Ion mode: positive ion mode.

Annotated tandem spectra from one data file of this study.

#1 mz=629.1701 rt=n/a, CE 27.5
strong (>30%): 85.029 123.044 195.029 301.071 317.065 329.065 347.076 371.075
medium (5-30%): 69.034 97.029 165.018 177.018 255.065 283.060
Composition C27H33O17+; not identified further.
Fragment ions: 371.075 C19H15O8+ | 347.076 C17H15O8+ | 329.065 C17H13O7+ | 317.065 C16H13O7+ | 301.071 C16H13O6+ | 283.060 C16H11O5+ | 255.065 C15H11O4+ | 195.029 C9H7O5+ | 177.018 C9H5O4+ | 165.018 C8H5O4+ | 123.044 C7H7O2+ | 97.029 C5H5O2+ | 85.029 C4H5O2+ | 69.034 C4H5O+

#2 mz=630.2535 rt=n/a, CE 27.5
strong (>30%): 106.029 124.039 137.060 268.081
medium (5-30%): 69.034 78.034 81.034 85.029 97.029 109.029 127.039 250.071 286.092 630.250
Composition C32H40NO12+; not identified further.
Fragment ions: 630.250 C32H40NO12+ precursor | 286.092 C12H16NO7+ | 268.081 C12H14NO6+ | 250.071 C12H12NO5+ | 137.060 C8H9O2+ | 127.039 C6H7O3+ | 124.039 C6H6NO2+ | 109.029 C6H5O2+ | 106.029 C6H4NO+ | 97.029 C5H5O2+ | 85.029 C4H5O2+ | 81.034 C5H5O+ | 78.034 C5H4N+ | 69.034 C4H5O+

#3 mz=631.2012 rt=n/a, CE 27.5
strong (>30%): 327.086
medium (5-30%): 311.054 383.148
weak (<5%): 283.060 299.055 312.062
Ion C31H35O14+, likely [M+H]+ of C31H34O14; structure open. Class: Isoflavonoids.
Fragment ions: 383.148 C22H23O6+ | 327.086 C18H15O6+ | 311.054 C17H11O6+ | 299.055 C16H11O6+ | 283.060 C16H11O5+
Chance of each structure for C31H34O14 [M+H]+: COc1ccc(-c2coc3cc(OC4OC(COC(=O)CC(=O)O)C(O)C(O)C4O)c(CC=C(C)C)c(O)c3c2=O)cc1OC (in silico): 14% | not listed: 86%

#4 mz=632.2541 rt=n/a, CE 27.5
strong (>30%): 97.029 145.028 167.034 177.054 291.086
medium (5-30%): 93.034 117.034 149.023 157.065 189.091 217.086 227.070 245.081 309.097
Tentative composition C28H42NO15+.
Fragment ions: 309.097 C15H17O7+ | 291.086 C15H15O6+ | 245.081 C14H13O4+ | 227.070 C14H11O3+ | 217.086 C13H13O3+ | 189.091 C12H13O2+ | 177.054 C10H9O3+ | 167.034 C8H7O4+ | 157.065 C11H9O+ | 149.023 C8H5O3+ | 145.028 C9H5O2+ | 117.034 C8H5O+ | 97.029 C5H5O2+ | 93.034 C6H5O+

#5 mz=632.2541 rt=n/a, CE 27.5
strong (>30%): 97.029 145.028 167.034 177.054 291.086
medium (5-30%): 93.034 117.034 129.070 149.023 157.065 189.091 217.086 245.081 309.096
Tentative composition C28H42NO15+.
Fragment ions: 309.096 C15H17O7+ | 291.086 C15H15O6+ | 245.081 C14H13O4+ | 217.086 C13H13O3+ | 189.091 C12H13O2+ | 177.054 C10H9O3+ | 167.034 C8H7O4+ | 157.065 C11H9O+ | 149.023 C8H5O3+ | 145.028 C9H5O2+ | 129.070 C10H9+ | 117.034 C8H5O+ | 97.029 C5H5O2+ | 93.034 C6H5O+

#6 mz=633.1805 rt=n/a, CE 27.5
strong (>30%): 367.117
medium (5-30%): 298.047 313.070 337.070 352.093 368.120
Ion C30H33O15+, likely [M+H]+ of C30H32O15; structure open.
Fragment ions: 367.117 C21H19O6+ | 337.070 C19H13O6+ | 313.070 C17H13O6+

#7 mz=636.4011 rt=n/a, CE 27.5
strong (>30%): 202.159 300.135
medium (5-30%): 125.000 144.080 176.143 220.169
C35H59NO7P+ fits the precursor and fragments; [M+H]+ of C35H58NO7P. Structure not assigned.
Fragment ions: 300.135 C14H23NO4P+ | 220.169 C14H22NO+ | 202.159 C14H20N+ | 176.143 C12H18N+ | 144.080 C10H10N+ | 125.000 C2H6O4P+

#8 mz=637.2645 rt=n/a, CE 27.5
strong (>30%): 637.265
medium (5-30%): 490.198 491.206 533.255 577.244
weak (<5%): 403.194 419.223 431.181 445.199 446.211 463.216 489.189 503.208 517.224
Ion C36H37N4O7+, likely [M+H]+ of C36H36N4O7; structure open. Class: Tetrapyrroles and derivatives.
Fragment ions: 637.265 C36H37N4O7+ precursor | 577.244 C34H33N4O5+ | 503.208 C31H27N4O3+ | 463.216 C34H27N2+ | 446.211 C31H28NO2+ | 445.199 C26H27N3O4+•
Chance of each structure for C36H36N4O7 [M+H]+: C=CC1=C(C)C2=NC1=CC1=NC(=CC3=NC4=C(C5=NC(=C2)C(C)C5CCC(=O)OC)C(O)(C(=O)OC)OC(=O)C4=C3C)C(CC)=C1C: 10% | not listed: 90%
